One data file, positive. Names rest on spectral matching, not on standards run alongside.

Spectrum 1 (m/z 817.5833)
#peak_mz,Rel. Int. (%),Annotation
245.154,3,
337.253,5,C24H33O+
355.264,100,C24H35O2+
356.267,27,
357.270,3,
373.274,53,C24H37O3+
374.277,14,
What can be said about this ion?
The ion is C48H81O10+. Likely class: Steroids and steroid derivatives. Elutes at 313 s.

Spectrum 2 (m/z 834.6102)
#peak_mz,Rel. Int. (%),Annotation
337.253,3,
355.263,100,C24H35O2+
356.267,27,
357.270,3,
373.274,98,C24H37O3+
374.277,26,
375.280,3,
391.285,9,C24H39O4+
426.321,31,C24H44NO5+
427.325,9,
431.277,63,C26H39O5+
432.281,6,
449.288,4,
817.582,4,
Annotation?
The ion is C48H84NO10+. Likely class: Steroids and steroid derivatives. Elutes at 312 s.

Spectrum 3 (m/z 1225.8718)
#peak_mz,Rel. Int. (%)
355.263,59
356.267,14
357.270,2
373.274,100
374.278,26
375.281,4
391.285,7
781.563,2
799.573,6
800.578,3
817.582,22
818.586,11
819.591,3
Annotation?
Not annotated. Elutes at 314 s.

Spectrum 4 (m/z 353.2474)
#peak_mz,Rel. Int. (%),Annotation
143.085,92,C11H11+
145.101,76,C11H13+
157.101,78,C12H13+
169.101,61,C13H13+
171.116,53,C13H15+
183.117,70,C14H15+
185.132,58,C14H17+
209.132,75,C16H17+
225.163,71,C17H21+
235.147,100,C18H19+
245.153,68,C16H21O2+
253.158,58,C18H21O+
297.184,69,C20H25O2+ (C4H8 lost)
317.226,54,C24H29+ (2 H2O lost)
What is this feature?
The ion is C24H33O2+. Likely class: Steroids and steroid derivatives. May be an in-source fragment. Elutes at 293 s.

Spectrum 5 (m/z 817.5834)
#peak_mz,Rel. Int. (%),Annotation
245.154,3,
319.243,2,
337.253,6,C24H33O+
355.264,100,C24H35O2+
356.267,33,
357.270,4,
373.274,65,C24H37O3+
374.277,19,
375.280,2,
391.284,2,
Best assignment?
The ion is C48H81O10+. Likely class: Steroids and steroid derivatives. Elutes at 312 s.

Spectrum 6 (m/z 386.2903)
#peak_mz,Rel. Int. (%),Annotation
67.054,7,C5H7+
81.070,21,C6H9+
83.085,11,C6H11+
85.028,7,C4H5O2+
95.085,82,C7H11+
96.090,7,
97.100,12,
109.101,82,C8H13+
110.106,7,
123.117,24,C9H15+
144.103,16,
165.163,32,C12H21+
183.175,35,C12H23O+
386.291,100,precursor
What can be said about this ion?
The ion is C21H40NO5+. Elutes at 318 s.

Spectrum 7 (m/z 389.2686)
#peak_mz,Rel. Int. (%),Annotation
133.101,24,C10H13+
145.101,25,C11H13+
157.101,28,C12H13+
197.132,26,C15H17+
209.132,26,C16H17+
225.164,24,C17H21+
227.143,30,C16H19O+
235.148,23,
245.153,26,C16H21O2+
317.226,33,C24H29+ (H8O4 lost)
335.237,79,C24H31O+ (3 H2O lost)
353.247,100,C24H33O2+ (2 H2O lost)
354.250,25,
371.258,24,C24H35O3+ (H2O lost)
Annotation?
The ion is C24H37O4+. Likely class: Steroids and steroid derivatives. Elutes at 293 s.

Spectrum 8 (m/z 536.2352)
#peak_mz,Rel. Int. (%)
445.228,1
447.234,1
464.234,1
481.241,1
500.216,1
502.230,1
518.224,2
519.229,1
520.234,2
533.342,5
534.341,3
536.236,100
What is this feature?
No confident match or formula. Elutes at 296 s.

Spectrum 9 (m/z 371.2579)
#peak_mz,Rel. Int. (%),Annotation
145.101,17,C11H13+
157.101,14,C12H13+
159.116,22,C12H15+
183.116,10,C14H15+
185.132,11,C14H17+
197.132,13,C15H17+
199.148,11,C15H19+
211.147,12,C16H19+
245.152,11,C16H21O2+
259.169,16,C17H23O2+
335.235,15,C24H31O+ (2 H2O lost)
353.247,43,C24H33O2+ (H2O lost)
354.251,10,
371.258,100,precursor
What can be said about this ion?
The ion is C24H35O3+. Likely class: Steroids and steroid derivatives. May be an in-source fragment. Elutes at 309 s.

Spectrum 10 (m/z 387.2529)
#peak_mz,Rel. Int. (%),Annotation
95.085,20,C7H11+
109.101,21,C8H13+
155.085,50,C12H11+
169.101,19,C13H13+
171.117,24,C13H15+
173.096,46,C12H13O+
183.117,52,C14H15+
197.132,31,C15H17+
209.133,26,
210.140,51,C16H18+•
211.148,31,C16H19+
311.200,75,C21H27O2+ (C3H8O2 lost)
351.229,27,C24H31O2+ (2 H2O lost)
369.242,100,C24H33O3+ (H2O lost)
Annotation?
The ion is C24H35O4+. Likely class: Steroids and steroid derivatives. Elutes at 320 s.
Structure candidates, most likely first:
12alpha-hydroxy-3-oxochola-4,6-dien-24-oate, CC(CCC(=O)O)C1CCC2C3C=CC4=CC(=O)CCC4(C)C3CC(O)C12C as [M+H]+ (0.30)
7alpha,12alpha-dihydroxy-3-oxochol-4-en-24-oate, CC(CCC(=O)O)C1CCC2C3C(O)CC4=CC(=O)CCC4(C)C3CC(O)C12C as [M+H-H2O]+ (0.05)
other (0.65)

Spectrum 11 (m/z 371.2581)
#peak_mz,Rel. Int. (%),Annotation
95.084,18,C7H11+
133.101,19,C10H13+
145.101,26,C11H13+
157.100,26,C12H13+
159.116,26,C12H15+
197.132,32,C15H17+
199.148,19,C15H19+
211.148,21,C16H19+
227.144,18,
317.228,21,
335.236,62,C24H31O+ (2 H2O lost)
353.247,100,C24H33O2+ (H2O lost)
354.249,23,
371.260,35,precursor
What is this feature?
The ion is C24H35O3+. Likely class: Steroids and steroid derivatives. May be an in-source fragment. Elutes at 293 s.

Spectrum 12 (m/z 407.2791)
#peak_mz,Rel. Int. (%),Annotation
145.101,18,C11H13+
147.117,21,C11H15+
159.116,18,C12H15+
197.132,30,C15H17+
199.148,23,C15H19+
213.163,49,C16H21+
243.138,73,
245.153,17,C16H21O2+
307.242,66,C23H31+
308.246,19,
335.237,39,C24H31O+ (H8O4 lost)
353.247,100,C24H33O2+ (3 H2O lost)
354.250,27,
371.258,17,C24H35O3+ (2 H2O lost)
What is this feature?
3-alpha-7-beta-12-keto, C24H38O5, [M+H]+, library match (level 2). SMILES CC(CCC(=O)O)C1CCC2C3C(O)CC4CC(O)CCC4(C)C3CC(=O)C12C. Belongs to Lipids and lipid-like molecules / Steroids and steroid derivatives. Elutes at 294 s.

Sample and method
Organism: Acinonyx jubatus
Mass spectrometer: maXis
Study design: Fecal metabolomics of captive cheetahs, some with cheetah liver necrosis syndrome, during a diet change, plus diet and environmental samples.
Sample: treatment: pre-transition diet; material: feces; health: healthy
Dataset: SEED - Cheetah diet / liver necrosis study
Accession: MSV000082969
